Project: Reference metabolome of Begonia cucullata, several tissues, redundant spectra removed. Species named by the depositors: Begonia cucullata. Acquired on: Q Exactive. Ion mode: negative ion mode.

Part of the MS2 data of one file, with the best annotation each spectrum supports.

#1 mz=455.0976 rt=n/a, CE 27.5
Dominant, above 50% of base peak | 78.9591 [O3P- metaphosphate] 96.9696 [H2O4P- dihydrogen phosphate]
Intermediate, 10-50% | 199.0014 [C4H8O7P- (*C(O)C(O)C(O)COP(=O)(O)O)] 213.0171 [C5H10O7P- (*CC(O)C(O)C(O)COP(=O)(O)O)] 455.0971 [precursor]
Minor, below 10% | 138.9804 [C2H4O5P-] 212.0829 [C12H10N3O-] 241.0729 255.0887
Best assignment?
Putatively flavin mononucleotide (C17H21N4O9P, [M-H]-): Cc1cc2nc3c(=O)[nH]c(=O)nc-3n(CC(O)C(O)C(O)COP(=O)(O)O)c2cc1C Regioisomers cannot be ruled out by MS2.

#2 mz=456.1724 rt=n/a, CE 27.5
Dominant, above 50% of base peak | 61.9883
Intermediate, 10-50% | 57.0345 [C3H5O-] 59.0138 [C2H3O2-] 99.0451 [C5H7O2-] 393.1765
Minor, below 10% | 85.0296 88.9881 101.0244 [C4H5O3-] 125.0243 [C6H5O3-] 249.1343 [C11H21O6-]
What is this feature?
Ion formula probably C17H30NO13-. Confidence 0.68.

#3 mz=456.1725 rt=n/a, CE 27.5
Dominant, above 50% of base peak | 61.9883
Intermediate, 10-50% | 57.0345 [C3H5O-] 59.0138 [C2H3O2-] 99.0452 [C5H7O2-] 393.1764
Minor, below 10% | 96.9600 101.0246 [C4H5O3-] 125.0242 249.1353
Best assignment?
Ion formula probably C17H30NO13-. Confidence 0.68.

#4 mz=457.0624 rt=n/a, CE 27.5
Dominant, above 50% of base peak | 88.9881 [C2HO4-]
Intermediate, 10-50% | 60.9931 [CHO3-] 161.0245 [C9H5O3-]
Minor, below 10% | 59.0138 [C2H3O2-] 129.0193 [C5H5O4-] 135.0455 173.0093 [C6H5O6-] 367.0683 [C16H15O10-]
Best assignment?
Ion formula probably C18H17O14-. Confidence 0.51.

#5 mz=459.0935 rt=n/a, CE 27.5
Dominant, above 50% of base peak | 121.0296 [C7H5O2-] 401.0875 [C20H17O9-]
Intermediate, 10-50% | 313.0718 [C17H13O6-]
Minor, below 10% | 59.0138 [C2H3O2-] 61.9883 181.0659 [C13H9O-] 225.0557 [C14H9O3-] 357.0626 [C18H13O8-] 402.0899
What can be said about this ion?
Likely formula C22H20O11 ([M-H]-, ion C22H19O11-). Confidence 0.92.

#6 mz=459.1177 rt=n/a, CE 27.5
Dominant, above 50% of base peak | 459.1172 [precursor]
Intermediate, 10-50% | 57.0345 [C3H5O-] 59.0138 [C2H3O2-] 96.9601 [HO4S-] 99.0452 [C5H7O2-] 101.0245 [C4H5O3-] 161.0454 [C6H9O5-] 315.0755 [C10H19O9S-]
Minor, below 10% | 85.0295 [C4H5O2-] 235.1184 [C10H19O6-]
Best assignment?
Likely formula C16H28O13S ([M-H]-, ion C16H27O13S-). Confidence 0.99.

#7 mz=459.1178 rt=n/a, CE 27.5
Dominant, above 50% of base peak | 459.1173 [precursor]
Intermediate, 10-50% | 57.0345 [C3H5O-] 59.0138 [C2H3O2-] 96.9601 [HO4S-] 99.0452 [C5H7O2-] 101.0244 [C4H5O3-] 161.0455 [C6H9O5-] 315.0757 [C10H19O9S-]
Minor, below 10% | 79.9573 235.1187 [C10H19O6-]
What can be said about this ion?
Likely formula C16H28O13S ([M-H]-, ion C16H27O13S-). Confidence 0.99.

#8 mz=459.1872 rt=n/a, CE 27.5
Dominant, above 50% of base peak | 59.0138 [C2H3O2-]
Intermediate, 10-50% | 85.0295 [C4H5O2-]
Minor, below 10% | 57.0345 [C3H5O-] 71.0137 78.9188 96.9601 191.0197 [C6H7O7-] 399.1654
Annotation?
Ion formula C21H31O11-; adduct and structure open. Confidence 0.99.

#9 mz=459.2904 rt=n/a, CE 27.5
Dominant, above 50% of base peak | 163.1129 [C11H15O-] 459.2904 [precursor]
Intermediate, 10-50% | 107.0503 [C7H7O-] 283.1703 [C19H23O2-] 295.1702 [C20H23O2-]
Minor, below 10% | 164.1163
What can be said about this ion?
Likely formula C31H40O3 ([M-H]-, ion C31H39O3-). Class: Benzene and substituted derivatives. Confidence 1.00.
Structure candidates for C31H40O3 [M-H]-, most likely first: 0.48 Cc1cc(Cc2cc(C)cc(C(C)(C)C)c2O)c(O)c(Cc2cc(C)cc(C(C)(C)C)c2O)c1; 0.05 CCCCc1cc(C)cc(Cc2cc(C)cc(Cc3cc(C)cc(CCCC)c3O)c2O)c1O; 0.47 not listed

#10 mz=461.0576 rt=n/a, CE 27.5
Dominant, above 50% of base peak | 85.0295 [C4H5O2-] 209.0302 [C6H9O8-]
Intermediate, 10-50% | 191.0196 [C6H7O7-]
Minor, below 10% | 57.0345 [C3H5O-] 59.0137 [C2H3O2-] 71.0138 [C3H3O2-] 88.9881 [C2HO4-] 96.9601 133.0140 [C4H5O5-] 371.0629 [C15H15O11-]
Best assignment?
Formula only (level 4): C17H18O15, [M-H]-.

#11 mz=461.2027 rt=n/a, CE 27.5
Dominant, above 50% of base peak | 75.0087 [C2H3O3-]
Intermediate, 10-50% | 59.0138 [C2H3O2-] 71.0138 [C3H3O2-] 85.0295 [C4H5O2-] 89.0245 [C3H5O3-] 357.1553 [C17H25O8-]
Minor, below 10% | 101.0244 [C4H5O3-] 113.0244 [C5H5O3-] 119.0350 [C4H7O4-] 339.1447 [C17H23O7-]
Annotation?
Formula only (level 4): C21H34O11, [M-H]-.

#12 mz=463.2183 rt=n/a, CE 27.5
Dominant, above 50% of base peak | 59.0138 [C2H3O2-]
Intermediate, 10-50% | 61.9883 71.0138 [C3H3O2-] 85.0295 [C4H5O2-] 89.0245 [C3H5O3-] 101.0244 [C4H5O3-] 161.0455 [C6H9O5-] 403.1968
Minor, below 10% | 96.9599 113.0247 [C5H5O3-]
What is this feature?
Ion formula C21H35O11-; adduct and structure open. Confidence 1.00.

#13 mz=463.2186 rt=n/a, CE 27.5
Dominant, above 50% of base peak | 59.0138 [C2H3O2-] 283.1549 [C15H23O5-]
Intermediate, 10-50% | 71.0138 [C3H3O2-] 89.0244 [C3H5O3-] 151.0037 207.1389 [C13H19O2-] 271.0249 300.0274 301.0351 463.2162 [precursor]
What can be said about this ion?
Likely formula C21H36O11 ([M-H]-, ion C21H35O11-). Confidence 0.97.

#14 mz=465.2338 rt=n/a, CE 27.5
Dominant, above 50% of base peak | 59.0138 [C2H3O2-]
Intermediate, 10-50% | 71.0138 [C3H3O2-] 85.0295 [C4H5O2-] 89.0245 [C3H5O3-]
Minor, below 10% | 101.0245 [C4H5O3-] 119.0350 [C4H7O4-] 125.0247 [C6H5O3-] 303.0509 375.0335 405.2129 [C19H33O9-]
Annotation?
Ion formula C21H37O11-; adduct and structure open. Confidence 0.99.

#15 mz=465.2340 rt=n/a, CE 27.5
Dominant, above 50% of base peak | 59.0138 [C2H3O2-]
Intermediate, 10-50% | 71.0138 [C3H3O2-] 89.0244 [C3H5O3-] 101.0244 [C4H5O3-] 119.0349 [C4H7O4-] 149.0972 167.1077 179.0560 [C6H11O6-] 405.2126 [C19H33O9-]
Minor, below 10% | 113.0246 [C5H5O3-]
What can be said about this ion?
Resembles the [M+HCOO]- spectrum of a known compound (CC(O)C=CC1(O)C(C)C(OC2OC(CO)C(O)C(O)C2O)C(O)CC1(C)C, m/z 451.2185); the precursor differs by +CH2. That gives C20H36O9 ([M+HCOO]-). Treat the relationship as a lead only.

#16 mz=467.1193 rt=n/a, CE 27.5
Dominant, above 50% of base peak | 85.0295 [C4H5O2-] 209.0302 [C6H9O8-]
Intermediate, 10-50% | 57.0345 [C3H5O-] 59.0138 [C2H3O2-] 71.0138 [C3H3O2-] 161.0718 189.0669 191.0197 [C6H7O7-] 305.1141 323.1247
What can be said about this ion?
Likely formula C21H24O12 ([M-H]-, ion C21H23O12-). Confidence 0.94.

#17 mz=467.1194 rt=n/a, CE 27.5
Dominant, above 50% of base peak | 85.0295 [C4H5O2-]
Intermediate, 10-50% | 57.0344 [C3H5O-] 59.0138 [C2H3O2-] 61.9884 147.0300 [C5H7O5-] 191.0197 [C6H7O7-]
Minor, below 10% | 71.0138 [C3H3O2-] 129.0193 [C5H5O4-] 189.0559 [C11H9O3-] 370.0553
What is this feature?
Ion formula C21H23O12-; adduct and structure open. Confidence 0.93.

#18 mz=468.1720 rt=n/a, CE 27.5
Dominant, above 50% of base peak | 61.9883
Intermediate, 10-50% | 57.0345 [C3H5O-] 59.0138 [C2H3O2-] 99.0452 [C5H7O2-] 405.1758
Minor, below 10% | 89.0244 [C3H5O3-] 101.0244 [C4H5O3-] 125.0245 [C6H5O3-] 285.0384 432.1019
Annotation?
Ion formula probably C18H30NO13-. Confidence 0.51.

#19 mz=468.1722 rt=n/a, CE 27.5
Dominant, above 50% of base peak | 61.9883
Intermediate, 10-50% | 57.0345 [C3H5O-] 59.0138 [C2H3O2-] 99.0452 [C5H7O2-] 405.1762
Minor, below 10% | 101.0243 [C4H5O3-] 125.0246 261.1345 [C12H21O6-]
Best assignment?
Ion formula probably C18H30NO13-. Confidence 0.51.

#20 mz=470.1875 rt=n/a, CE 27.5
Dominant, above 50% of base peak | 61.9883
Intermediate, 10-50% | 57.0345 [C3H5O-] 59.0138 [C2H3O2-] 99.0452 [C5H7O2-] 407.1927
Minor, below 10% | 71.0139 [C3H3O2-] 85.0295 [C4H5O2-] 101.0245 [C4H5O3-] 125.0243 [C6H5O3-] 263.1509 [C12H23O6-]
Identity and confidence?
Precursor ion composition C18H32NO13-; no structure assigned.

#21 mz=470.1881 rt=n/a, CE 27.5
Dominant, above 50% of base peak | 59.0138 [C2H3O2-] 61.9883
Intermediate, 10-50% | 57.0345 [C3H5O-] 99.0452 [C5H7O2-]
Minor, below 10% | 71.0137 [C3H3O2-] 85.0295 [C4H5O2-] 101.0245 [C4H5O3-] 125.0245 [C6H5O3-] 263.1496 407.1925
Best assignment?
Precursor ion composition C18H32NO13-; no structure assigned.

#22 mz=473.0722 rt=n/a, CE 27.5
Dominant, above 50% of base peak | 135.0453 [C8H7O2- (*C=Cc1ccc(O)c(O)c1)] 149.0091 [C4H5O6-] 179.0349 [C9H7O4- caffeate]
Intermediate, 10-50% | 87.0087 [C3H3O3-] 311.0407 [C13H11O9- (*OC(C(=O)O)C(OC(=O)C=Cc1ccc(O)c(O)c1)C(=O)O)]
Minor, below 10% | 72.9931 [C2HO3-] 85.0295 96.9602 219.0297 [C11H7O5-] 293.0303 [C13H9O8- (*C(C(=O)O)C(OC(=O)C=Cc1ccc(O)c(O)c1)C(=O)O)]
Annotation?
[M-H]-, C22H18O12, O=C(C=Cc1ccc(O)c(O)c1)OC(C(=O)O)C(OC(=O)C=Cc1ccc(O)c(O)c1)C(=O)O, Chicoric acid [level 2]

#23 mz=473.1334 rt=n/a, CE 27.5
Dominant, above 50% of base peak | 473.1328 [precursor]
Intermediate, 10-50% | 57.0345 [C3H5O-] 59.0138 [C2H3O2-] 96.9601 [HO4S-] 99.0452 [C5H7O2-] 101.0244 [C4H5O3-] 161.0455 [C6H9O5-] 329.0909 [C11H21O9S-]
Minor, below 10% | 85.0295 [C4H5O2-] 249.1340 [C11H21O6-]
What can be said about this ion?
Likely formula C17H30O13S ([M-H]-, ion C17H29O13S-). Confidence 1.00.

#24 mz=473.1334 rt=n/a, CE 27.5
Dominant, above 50% of base peak | 473.1330 [precursor]
Intermediate, 10-50% | 57.0345 [C3H5O-] 59.0138 [C2H3O2-] 96.9601 [HO4S-] 99.0452 [C5H7O2-] 101.0244 [C4H5O3-] 161.0455 [C6H9O5-]
Minor, below 10% | 85.0296 [C4H5O2-] 249.1339 329.0915 [C11H21O9S-]
Annotation?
Likely formula C17H30O13S ([M-H]-, ion C17H29O13S-). Confidence 1.00.

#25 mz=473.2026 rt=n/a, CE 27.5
Dominant, above 50% of base peak | 59.0138 [C2H3O2-] 75.0087 [C2H3O3-] 103.0037 [C3H3O4-]
Intermediate, 10-50% | 57.0344 [C3H5O-] 71.0138 [C3H3O2-] 85.0295 [C4H5O2-] 99.0451 [C5H7O2-] 101.0244 [C4H5O3-]
Minor, below 10% | 125.0246 [C6H5O3-] 167.1079 [C10H15O2-]
Identity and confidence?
Ion formula C22H33O11-; adduct and structure open. Confidence 0.91.

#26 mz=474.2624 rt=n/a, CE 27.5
Dominant, above 50% of base peak | 277.2170 [C18H29O2-]
Intermediate, 10-50% | 78.9590 [O3P-] 196.0380 [C5H11NO5P-] 474.2625 [precursor]
Minor, below 10% | 140.0119 [C2H7NO4P-] 214.0487 278.2206
Best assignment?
[M-H]- of LPE 18:3, C23H42NO7P (rule-based lipid annotation). Double-bond position and branching are not determined.

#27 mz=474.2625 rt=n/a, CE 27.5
Dominant, above 50% of base peak | 277.2169
Intermediate, 10-50% | 474.2624 [precursor]
Minor, below 10% | 78.9590 [O3P-] 214.0485 278.2202
What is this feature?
Level 3: LPE 18:3 | C23H42NO7P | [M-H]-.

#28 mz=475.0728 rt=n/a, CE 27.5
Dominant, above 50% of base peak | 85.0295 [C4H5O2-] 223.0458 [C7H11O8-]
Intermediate, 10-50% | 96.9602 111.0089 [C5H3O3-] 191.0195 [C6H7O7-] 205.0349 [C7H9O7-] 209.0300 [C6H9O8-]
Minor, below 10% | 57.0345 [C3H5O-] 59.0138 [C2H3O2-] 129.0195 [C5H5O4-]
Which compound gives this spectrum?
Likely formula C18H20O15 ([M-H]-, ion C18H19O15-). Confidence 0.92.

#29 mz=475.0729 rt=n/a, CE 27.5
Dominant, above 50% of base peak | 85.0295 [C4H5O2-] 191.0196 [C6H7O7-] 223.0457 [C7H11O8-]
Intermediate, 10-50% | 59.0137 [C2H3O2-] 71.0138 [C3H3O2-] 88.9880 [C2HO4-] 121.0295 [C7H5O2-] 135.0453 [C8H7O2-] 147.0302 [C5H7O5-] 353.0511
What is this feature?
Likely formula C18H20O15 ([M-H]-, ion C18H19O15-). Confidence 0.93.

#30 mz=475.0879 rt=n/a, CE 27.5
Dominant, above 50% of base peak | 85.0295 [C4H5O2-]
Intermediate, 10-50% | 57.0345 [C3H5O-] 93.0346 [C6H5O-] 111.0089 [C5H3O3-] 126.9051 129.0194 [C5H5O4-] 137.0243 [C7H5O3-] 147.0298 [C5H7O5-] 173.0088 [C6H5O6-] 191.0198 [C6H7O7-]
Annotation?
Likely formula C22H20O12 ([M-H]-, ion C22H19O12-). Confidence 0.97.

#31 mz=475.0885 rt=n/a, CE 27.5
Dominant, above 50% of base peak | 85.0295 [C4H5O2-]
Intermediate, 10-50% | 57.0345 [C3H5O-] 59.0138 [C2H3O2-] 129.0194 [C5H5O4-] 137.0246 [C7H5O3-] 147.0299 [C5H7O5-] 191.0198 [C6H7O7-] 209.0300 [C6H9O8-] 329.0512 [C13H13O10-]
Minor, below 10% | 93.0345 [C6H5O-]
Best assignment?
Likely formula C22H20O12 ([M-H]-, ion C22H19O12-). Confidence 0.98.

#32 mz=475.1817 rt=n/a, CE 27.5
Dominant, above 50% of base peak | 88.9880 [C2HO4-]
Intermediate, 10-50% | 60.9931 [CHO3-]
Minor, below 10% | 85.0295 89.0244 [C3H5O3-]
Identity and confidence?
Formula only (level 4): ion C21H31O12-; adduct uncertain.

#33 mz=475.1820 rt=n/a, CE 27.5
Dominant, above 50% of base peak | 88.9880 [C2HO4-]
Intermediate, 10-50% | 60.9931 [CHO3-]
Minor, below 10% | 85.0295 89.0244 [C3H5O3-]
Identity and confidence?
Level 4: C21H31O12-.

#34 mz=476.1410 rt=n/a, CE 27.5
Dominant, above 50% of base peak | 61.9883
Intermediate, 10-50% | 57.0345 [C3H5O-] 59.0138 [C2H3O2-] 99.0452 [C5H7O2-] 101.0244 [C4H5O3-] 125.0245 [C6H5O3-] 413.1452
Minor, below 10% | 71.0138 [C3H3O2-] 269.1029 [C13H17O6-] 311.1127
What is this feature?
Ion formula probably C19H26NO13-. Confidence 0.65.

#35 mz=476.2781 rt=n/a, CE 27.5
Dominant, above 50% of base peak | 279.2327 [C18H31O2-]
Intermediate, 10-50% | 476.2784 [precursor]
Minor, below 10% | 78.9590 [O3P-] 280.2363
What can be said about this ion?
Lipid: LPE 18:2 (C23H44NO7P, [M-H]-).

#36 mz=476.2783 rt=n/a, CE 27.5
Dominant, above 50% of base peak | 279.2328 [C18H31O2-]
Intermediate, 10-50% | 78.9591 [O3P-] 196.0379 [C5H11NO5P-] 476.2781 [precursor]
Minor, below 10% | 140.0119 [C2H7NO4P-] 280.2363
Which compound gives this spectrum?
Level 3: LPE 18:2 | C23H44NO7P | [M-H]-. The chain is known only by its carbons and double bonds.

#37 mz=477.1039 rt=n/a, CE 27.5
Dominant, above 50% of base peak | 477.1036 [precursor]
Intermediate, 10-50% | 197.1183 243.0297 [C13H7O5-] 257.0456 [C14H9O5-] 271.0245 285.0403 [C15H9O6-] 314.0431 [C16H10O7-•] 315.0503
Minor, below 10% | 270.0168 299.0196
Identity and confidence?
[M-H]-, C22H22O12, o1c(-c2ccc(O)c(OC)c2)c(OC2OC(CO)C(O)C(O)C2O)c(=O)c2c(O)cc(O)cc12, Isorhamnetin-3-O-glucoside [level 2] A positional isomer or stereoisomer could give the same spectrum.

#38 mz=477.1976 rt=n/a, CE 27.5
Dominant, above 50% of base peak | 197.1182 [C11H17O3-] 477.1966 [precursor]
Intermediate, 10-50% | 59.0138 [C2H3O2-]
Minor, below 10% | 61.9883 71.0138 [C3H3O2-] 89.0245 [C3H5O3-] 101.0244 [C4H5O3-] 179.1077 [C11H15O2-] 241.1082 [C12H17O5-] 253.0929 [C9H17O8-]
Identity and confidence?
Ion formula C21H33O12-; adduct and structure open. Confidence 0.99.
